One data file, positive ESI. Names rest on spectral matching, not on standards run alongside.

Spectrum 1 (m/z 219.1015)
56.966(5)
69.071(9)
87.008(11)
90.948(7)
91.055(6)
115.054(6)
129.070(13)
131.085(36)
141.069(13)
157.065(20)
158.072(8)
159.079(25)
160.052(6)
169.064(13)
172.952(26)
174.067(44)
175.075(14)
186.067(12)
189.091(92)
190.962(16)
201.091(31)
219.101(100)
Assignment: Composition C13H15O3+; not identified further. Observed at 1.6 min.
Peaks: 69.071 C5H9+ loss of C8H6O3; 87.008 C3H3O3+ loss of C10H12; 91.055 C7H7+ loss of C6H8O3; 115.054 C9H7+ loss of C4H8O3; 129.070 C10H9+ loss of C3H6O3; 131.085 C10H11+ loss of C3H4O3; 141.069 C11H9+ loss of C2H6O3; 157.065 C11H9O+ loss of C2H6O2; 169.064 C12H9O+ loss of CH6O2; 174.067 C11H10O2+•; 175.075 C11H11O2+ loss of C2H4O; 186.067 C12H10O2+•; 189.091 C12H13O2+ loss of CH2O; 201.091 C13H13O2+ loss of H2O; 219.101 C13H15O3+ precursor

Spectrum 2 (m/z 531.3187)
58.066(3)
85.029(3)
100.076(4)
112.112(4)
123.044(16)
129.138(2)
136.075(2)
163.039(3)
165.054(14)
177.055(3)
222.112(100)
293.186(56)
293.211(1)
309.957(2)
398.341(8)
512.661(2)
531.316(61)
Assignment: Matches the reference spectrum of Kukoamine A. Formula C28H42N4O6, ion [M+H]+, structure O=C(CCc1ccc(O)c(O)c1)NCCCNCCCCNCCCNC(=O)CCc1ccc(O)c(O)c1. Alternative with the same formula: Kukoamine B (NCCCN(CCCCNCCCNC(=O)CCc1ccc(O)c(O)c1)C(=O)CCc1ccc(O)c(O)c1). Observed at 2.1 min.
Peaks: 58.066 C3H8N+; 100.076 C5H10NO+; 112.112 C7H14N+; 123.044 C7H7O2+; 136.075 C8H10NO+; 165.054 C9H9O3+; 222.112 C12H16NO3+; 293.186 C16H25N2O3+; 531.316 C28H43N4O6+ precursor

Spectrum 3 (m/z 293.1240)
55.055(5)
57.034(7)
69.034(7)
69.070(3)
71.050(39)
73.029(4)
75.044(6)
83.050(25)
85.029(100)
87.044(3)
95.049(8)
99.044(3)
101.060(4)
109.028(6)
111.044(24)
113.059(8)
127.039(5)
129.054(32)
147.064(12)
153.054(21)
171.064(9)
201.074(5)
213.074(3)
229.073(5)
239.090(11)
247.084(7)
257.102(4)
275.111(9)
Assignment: Composition C12H21O8+; not identified further. Observed at 2.0 min.
Peaks: 55.055 C4H7+; 57.034 C3H5O+; 69.034 C4H5O+; 71.050 C4H7O+; 75.044 C3H7O2+; 83.050 C5H7O+; 85.029 C4H5O2+; 95.049 C6H7O+ loss of C6H14O7; 101.060 C5H9O2+ loss of C7H12O6; 109.028 C6H5O2+ loss of C6H16O6; 111.044 C6H7O2+ loss of C6H14O6; 113.059 C6H9O2+ loss of C6H12O6; 127.039 C6H7O3+ loss of C6H14O5; 129.054 C6H9O3+ loss of C6H12O5; 153.054 C8H9O3+ loss of C4H12O5; 257.102 C12H17O6+ loss of 2 H2O

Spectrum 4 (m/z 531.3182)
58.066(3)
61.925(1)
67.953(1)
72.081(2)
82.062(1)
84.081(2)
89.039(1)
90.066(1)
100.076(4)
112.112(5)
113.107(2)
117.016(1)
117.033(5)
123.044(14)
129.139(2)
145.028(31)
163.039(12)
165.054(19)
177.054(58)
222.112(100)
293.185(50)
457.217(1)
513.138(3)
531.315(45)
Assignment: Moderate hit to Kukoamine A, O=C(CCc1ccc(O)c(O)c1)NCCCNCCCCNCCCNC(=O)CCc1ccc(O)c(O)c1; C28H42N4O6 as [M+H]+. The formula is firmer than the structure. The isomer Kukoamine B (NCCCN(CCCCNCCCNC(=O)CCc1ccc(O)c(O)c1)C(=O)CCc1ccc(O)c(O)c1) fits about as well. Observed at 1.9 min.
Peaks: 58.066 C3H8N+; 72.081 C4H10N+; 84.081 C5H10N+; 100.076 C5H10NO+; 112.112 C7H14N+; 123.044 C7H7O2+; 129.139 C7H17N2+; 293.185 C16H25N2O3+; 531.315 C28H43N4O6+ precursor

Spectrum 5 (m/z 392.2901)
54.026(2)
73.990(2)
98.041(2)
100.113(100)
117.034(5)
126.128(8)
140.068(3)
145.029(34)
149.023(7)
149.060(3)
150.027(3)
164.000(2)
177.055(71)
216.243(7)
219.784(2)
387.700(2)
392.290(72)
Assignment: Ion C22H38N3O3+, likely [M+H]+ of C22H37N3O3; structure open. Observed at 1.9 min.
Peaks: 100.113 C6H14N+; 117.034 C8H5O+; 126.128 C8H16N+; 145.029 C9H5O2+; 149.023 C8H5O3+; 177.055 C10H9O3+; 216.243 C12H30N3+ loss of C10H8O3; 392.290 C22H38N3O3+ precursor
Possible structures for C22H37N3O3 [M+H]+ (probability): COc1cc(C=CC(=O)N(CCCCN(C)C)CCCCN(C)C)ccc1O (in silico) (21%); none of these (79%)

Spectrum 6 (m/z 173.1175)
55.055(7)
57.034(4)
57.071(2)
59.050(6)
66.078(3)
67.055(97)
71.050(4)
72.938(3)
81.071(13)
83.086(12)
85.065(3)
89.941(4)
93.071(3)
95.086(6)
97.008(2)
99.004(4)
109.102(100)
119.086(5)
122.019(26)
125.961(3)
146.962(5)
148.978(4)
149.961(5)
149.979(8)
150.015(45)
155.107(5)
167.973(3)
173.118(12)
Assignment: Ion C9H17O3+, likely [M+H]+ of C9H16O3; structure open. Observed at 2.8 min.
Peaks: 55.055 C4H7+ loss of C5H10O3; 57.034 C3H5O+ loss of C6H12O2; 59.050 C3H7O+ loss of C6H10O2; 67.055 C5H7+ loss of C4H10O3; 71.050 C4H7O+ loss of C5H10O2; 81.071 C6H9+ loss of C3H8O3; 83.086 C6H11+ loss of C3H6O3; 95.086 C7H11+ loss of C2H6O3; 109.102 C8H13+ loss of CH2O2 + H2O; 119.086 C9H11+ loss of 3 H2O; 155.107 C9H15O2+ loss of H2O; 173.118 C9H17O3+ precursor
Possible structures for C9H16O3 [M+H]+ (probability): FA 9:1+1O, O=CCCCCCCCC(=O)O (11%); none of these (89%)

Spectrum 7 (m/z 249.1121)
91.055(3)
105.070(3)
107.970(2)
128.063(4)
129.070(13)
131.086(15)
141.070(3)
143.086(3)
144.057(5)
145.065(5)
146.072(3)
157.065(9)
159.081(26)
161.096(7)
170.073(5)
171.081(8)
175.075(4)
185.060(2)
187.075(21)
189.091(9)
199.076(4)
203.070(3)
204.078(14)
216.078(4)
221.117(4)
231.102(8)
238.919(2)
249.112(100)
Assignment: Composition C14H17O4+; not identified further. Observed at 1.5 min.
Peaks: 91.055 C7H7+ loss of C7H10O4; 105.070 C8H9+ loss of C6H8O4; 128.063 C10H8+•; 129.070 C10H9+ loss of C4H8O4; 131.086 C10H11+ loss of C4H6O4; 141.070 C11H9+ loss of C3H8O4; 143.086 C11H11+ loss of C3H6O4; 144.057 C10H8O+•; 145.065 C10H9O+ loss of C4H8O3; 146.072 C10H10O+•; 157.065 C11H9O+ loss of C3H8O3; 159.081 C11H11O+ loss of C3H6O3; 161.096 C11H13O+ loss of C3H4O3; 170.073 C12H10O+•; 171.081 C12H11O+ loss of C2H6O3; 175.075 C11H11O2+ loss of C3H6O2; 185.060 C12H9O2+ loss of C2H8O2; 187.075 C12H11O2+ loss of C2H6O2; 189.091 C12H13O2+ loss of C2H4O2; 199.076 C13H11O2+ loss of CH6O2; 203.070 C12H11O3+ loss of C2H6O; 204.078 C12H12O3+•; 216.078 C13H12O3+•; 221.117 C13H17O3+ loss of CO; 231.102 C14H15O3+ loss of H2O; 249.112 C14H17O4+ precursor

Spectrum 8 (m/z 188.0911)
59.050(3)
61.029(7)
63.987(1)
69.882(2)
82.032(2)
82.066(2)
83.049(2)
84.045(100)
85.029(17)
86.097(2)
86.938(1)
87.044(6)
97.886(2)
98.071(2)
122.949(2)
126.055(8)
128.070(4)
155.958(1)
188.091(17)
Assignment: Composition C8H14NO4+; not identified further. Observed at 2.0 min.
Peaks: 61.029 C2H5O2+ loss of C6H9NO2; 84.045 C4H6NO+ loss of C4H8O3; 85.029 C4H5O2+ loss of C4H9NO2; 87.044 C4H7O2+ loss of C4H7NO2; 126.055 C6H8NO2+ loss of C2H6O2; 128.070 C6H10NO2+ loss of C2H4O2; 188.091 C8H14NO4+ precursor
Possible structures for C8H15NO5 [M+H-H2O]+ (probability): 2-(Acetylamino)-2,6-Dideoxy-Alpha-Galactopyranose, CC(=O)NC1C(O)OC(C)C(O)C1O (44%); N-(3,4,5-trihydroxy-6-methyloxan-2-yl)acetamide, CC(=O)NC1OC(C)C(O)C(O)C1O (5%); none of these (51%)

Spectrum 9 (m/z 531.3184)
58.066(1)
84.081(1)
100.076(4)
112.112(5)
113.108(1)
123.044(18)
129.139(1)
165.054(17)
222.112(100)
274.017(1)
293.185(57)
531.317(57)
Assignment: Putatively Kukoamine A (C28H42N4O6, [M+H]+): O=C(CCc1ccc(O)c(O)c1)NCCCNCCCCNCCCNC(=O)CCc1ccc(O)c(O)c1 Could also be Kukoamine B (NCCCN(CCCCNCCCNC(=O)CCc1ccc(O)c(O)c1)C(=O)CCc1ccc(O)c(O)c1). Compound class: Benzenoids > Phenols. Observed at 1.7 min.
Peaks: 58.066 C3H8N+; 84.081 C5H10N+; 100.076 C5H10NO+; 112.112 C7H14N+; 123.044 C7H7O2+; 129.139 C7H17N2+; 165.054 C9H9O3+; 222.112 C12H16NO3+; 293.185 C16H25N2O3+; 531.317 C28H43N4O6+ precursor

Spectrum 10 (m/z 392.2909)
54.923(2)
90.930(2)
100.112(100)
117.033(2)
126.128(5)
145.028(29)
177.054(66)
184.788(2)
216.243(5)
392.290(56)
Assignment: Ion C22H38N3O3+, likely [M+H]+ of C22H37N3O3; structure open. Observed at 1.4 min.
Peaks: 100.112 C6H14N+; 126.128 C8H16N+; 145.028 C9H5O2+; 177.054 C10H9O3+; 216.243 C12H30N3+ loss of C10H8O3; 392.290 C22H38N3O3+ precursor
Possible structures for C22H37N3O3 [M+H]+ (probability): COc1cc(C=CC(=O)N(CCCCN(C)C)CCCCN(C)C)ccc1O (in silico) (21%); none of these (79%)

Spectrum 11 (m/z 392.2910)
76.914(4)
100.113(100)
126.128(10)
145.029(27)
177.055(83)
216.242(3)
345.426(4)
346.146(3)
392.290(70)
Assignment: Ion C22H38N3O3+, likely [M+H]+ of C22H37N3O3; structure open. Observed at 1.7 min.
Peaks: 100.113 C6H14N+; 126.128 C8H16N+; 145.029 C9H5O2+; 177.055 C10H9O3+; 392.290 C22H38N3O3+ precursor
Possible structures for C22H37N3O3 [M+H]+ (probability): COc1cc(C=CC(=O)N(CCCCN(C)C)CCCCN(C)C)ccc1O (in silico) (21%); none of these (79%)

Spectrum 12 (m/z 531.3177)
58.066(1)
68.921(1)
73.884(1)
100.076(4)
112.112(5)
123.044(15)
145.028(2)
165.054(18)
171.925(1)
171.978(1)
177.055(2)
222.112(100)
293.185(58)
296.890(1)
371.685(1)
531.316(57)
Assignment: Putatively Kukoamine A (C28H42N4O6, [M+H]+): O=C(CCc1ccc(O)c(O)c1)NCCCNCCCCNCCCNC(=O)CCc1ccc(O)c(O)c1 Ambiguous: Kukoamine B (NCCCN(CCCCNCCCNC(=O)CCc1ccc(O)c(O)c1)C(=O)CCc1ccc(O)c(O)c1) fits too. Observed at 1.8 min.
Peaks: 58.066 C3H8N+; 100.076 C5H10NO+; 112.112 C7H14N+; 123.044 C7H7O2+; 165.054 C9H9O3+; 293.185 C16H25N2O3+; 531.316 C28H43N4O6+ precursor

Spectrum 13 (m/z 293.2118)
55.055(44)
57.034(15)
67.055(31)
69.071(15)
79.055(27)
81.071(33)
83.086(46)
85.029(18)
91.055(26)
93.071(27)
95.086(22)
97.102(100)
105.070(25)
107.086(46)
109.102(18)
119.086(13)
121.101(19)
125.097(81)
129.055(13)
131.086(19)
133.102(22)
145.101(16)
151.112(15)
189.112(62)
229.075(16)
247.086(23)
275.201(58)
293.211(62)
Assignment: Composition C18H29O3+; not identified further. Class: Fatty Acyls. Observed at 2.7 min.
Peaks: 55.055 C4H7+; 57.034 C3H5O+; 67.055 C5H7+; 69.071 C5H9+; 79.055 C6H7+; 81.071 C6H9+; 83.086 C6H11+; 85.029 C4H5O2+; 91.055 C7H7+; 93.071 C7H9+; 95.086 C7H11+ loss of C11H18O3; 97.102 C7H13+ loss of C11H16O3; 105.070 C8H9+ loss of C10H20O3; 107.086 C8H11+ loss of C10H18O3; 109.102 C8H13+ loss of C10H16O3; 119.086 C9H11+ loss of C9H18O3; 121.101 C9H13+ loss of C9H16O3; 125.097 C8H13O+ loss of C10H16O2; 129.055 C6H9O3+ loss of C12H20; 131.086 C10H11+ loss of C8H18O3; 133.102 C10H13+ loss of C8H16O3; 145.101 C11H13+ loss of C7H16O3; 151.112 C10H15O+ loss of C8H14O2; 275.201 C18H27O2+ loss of H2O; 293.211 C18H29O3+ precursor
Possible structures (probability): 10-OPDA, CCC=CCC1C=CC(=O)C1CCCCCCCC(=O)O as [M+H]+ (9%); 8-(3-hydroxy-5-oxo-2-pent-2-enylcyclopentyl)octanoic acid, CCC=CCC1C(O)CC(=O)C1CCCCCCCC(=O)O as [M+H-H2O]+ (4%); none of these (87%)

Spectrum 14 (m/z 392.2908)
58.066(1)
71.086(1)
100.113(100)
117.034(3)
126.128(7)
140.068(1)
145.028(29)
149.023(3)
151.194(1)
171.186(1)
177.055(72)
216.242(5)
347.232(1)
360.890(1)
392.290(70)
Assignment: Ion C22H38N3O3+, likely [M+H]+ of C22H37N3O3; structure open. Observed at 1.5 min.
Peaks: 100.113 C6H14N+; 126.128 C8H16N+; 145.028 C9H5O2+; 177.055 C10H9O3+; 392.290 C22H38N3O3+ precursor
Possible structures for C22H37N3O3 [M+H]+ (probability): COc1cc(C=CC(=O)N(CCCCN(C)C)CCCCN(C)C)ccc1O (in silico) (21%); none of these (79%)

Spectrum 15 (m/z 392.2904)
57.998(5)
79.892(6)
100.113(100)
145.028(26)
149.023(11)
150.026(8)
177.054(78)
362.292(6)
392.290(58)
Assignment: Ion C22H38N3O3+, likely [M+H]+ of C22H37N3O3; structure open. Observed at 2.1 min.
Peaks: 100.113 C6H14N+; 145.028 C9H5O2+; 149.023 C8H5O3+; 177.054 C10H9O3+; 392.290 C22H38N3O3+ precursor
Possible structures for C22H37N3O3 [M+H]+ (probability): COc1cc(C=CC(=O)N(CCCCN(C)C)CCCCN(C)C)ccc1O (in silico) (21%); none of these (79%)

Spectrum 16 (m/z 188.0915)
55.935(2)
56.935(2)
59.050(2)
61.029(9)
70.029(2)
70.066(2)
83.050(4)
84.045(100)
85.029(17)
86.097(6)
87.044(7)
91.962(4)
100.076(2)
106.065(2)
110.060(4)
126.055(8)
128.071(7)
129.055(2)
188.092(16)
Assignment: Composition C8H14NO4+; not identified further. Observed at 2.3 min.
Peaks: 61.029 C2H5O2+ loss of C6H9NO2; 83.050 C5H7O+ loss of C3H7NO3; 84.045 C4H6NO+ loss of C4H8O3; 85.029 C4H5O2+ loss of C4H9NO2; 86.097 C5H12N+ loss of C3H2O4; 87.044 C4H7O2+ loss of C4H7NO2; 126.055 C6H8NO2+ loss of C2H6O2; 128.071 C6H10NO2+ loss of C2H4O2; 188.092 C8H14NO4+ precursor

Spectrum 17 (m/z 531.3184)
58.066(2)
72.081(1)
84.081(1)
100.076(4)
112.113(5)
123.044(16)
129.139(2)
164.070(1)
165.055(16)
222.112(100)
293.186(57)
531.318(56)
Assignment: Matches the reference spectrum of Kukoamine A. Formula C28H42N4O6, ion [M+H]+, structure O=C(CCc1ccc(O)c(O)c1)NCCCNCCCCNCCCNC(=O)CCc1ccc(O)c(O)c1. The spectrum does not separate it from Kukoamine B (NCCCN(CCCCNCCCNC(=O)CCc1ccc(O)c(O)c1)C(=O)CCc1ccc(O)c(O)c1). (Phenols). Observed at 1.4 min.
Peaks: 58.066 C3H8N+; 72.081 C4H10N+; 84.081 C5H10N+; 100.076 C5H10NO+; 112.113 C7H14N+; 123.044 C7H7O2+; 129.139 C7H17N2+; 164.070 C9H10NO2+; 165.055 C9H9O3+; 222.112 C12H16NO3+; 293.186 C16H25N2O3+; 531.318 C28H43N4O6+ precursor

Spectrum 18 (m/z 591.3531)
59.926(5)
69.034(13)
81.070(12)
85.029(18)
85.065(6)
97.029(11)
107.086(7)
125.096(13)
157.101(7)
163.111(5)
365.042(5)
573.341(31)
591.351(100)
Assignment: Tentative composition C33H51O9+. Observed at 2.1 min.
Peaks: 69.034 C4H5O+; 81.070 C6H9+; 85.029 C4H5O2+; 85.065 C5H9O+; 97.029 C5H5O2+; 107.086 C8H11+; 125.096 C8H13O+; 157.101 C12H13+; 573.341 C33H49O8+ loss of H2O; 591.351 C33H51O9+ precursor

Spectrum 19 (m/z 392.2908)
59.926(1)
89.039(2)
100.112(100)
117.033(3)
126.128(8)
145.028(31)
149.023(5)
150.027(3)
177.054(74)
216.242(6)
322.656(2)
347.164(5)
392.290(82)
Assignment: Ion C22H38N3O3+, likely [M+H]+ of C22H37N3O3; structure open. Observed at 1.8 min.
Peaks: 100.112 C6H14N+; 126.128 C8H16N+; 145.028 C9H5O2+; 149.023 C8H5O3+; 177.054 C10H9O3+; 392.290 C22H38N3O3+ precursor
Possible structures for C22H37N3O3 [M+H]+ (probability): COc1cc(C=CC(=O)N(CCCCN(C)C)CCCCN(C)C)ccc1O (in silico) (21%); none of these (79%)

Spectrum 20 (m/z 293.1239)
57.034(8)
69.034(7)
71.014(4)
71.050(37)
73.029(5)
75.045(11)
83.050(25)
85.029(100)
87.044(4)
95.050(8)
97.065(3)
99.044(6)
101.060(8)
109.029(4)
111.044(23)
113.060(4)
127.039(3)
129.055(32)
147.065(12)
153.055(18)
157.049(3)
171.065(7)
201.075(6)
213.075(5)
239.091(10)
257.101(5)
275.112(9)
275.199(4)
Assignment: Composition C12H21O8+; not identified further. Observed at 2.3 min.
Peaks: 57.034 C3H5O+; 69.034 C4H5O+; 71.050 C4H7O+; 73.029 C3H5O2+; 75.045 C3H7O2+; 83.050 C5H7O+; 85.029 C4H5O2+; 95.050 C6H7O+ loss of C6H14O7; 99.044 C5H7O2+ loss of C7H14O6; 101.060 C5H9O2+ loss of C7H12O6; 109.029 C6H5O2+ loss of C6H16O6; 111.044 C6H7O2+ loss of C6H14O6; 113.060 C6H9O2+ loss of C6H12O6; 129.055 C6H9O3+ loss of C6H12O5; 147.065 C6H11O4+ loss of C6H10O4; 153.055 C8H9O3+ loss of C4H12O5; 171.065 C8H11O4+ loss of C4H10O4; 201.075 C9H13O5+ loss of C3H8O3; 213.075 C10H13O5+ loss of C2H8O3; 239.091 C12H15O5+ loss of 3 H2O; 257.101 C12H17O6+ loss of 2 H2O; 275.112 C12H19O7+ loss of H2O

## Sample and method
Organism or sample type: Solanum tuberosum
Mass spectrometer: Orbitrap
Extract: methanol with 1% acetic acid
Material: tuber skin (periderm)
Repository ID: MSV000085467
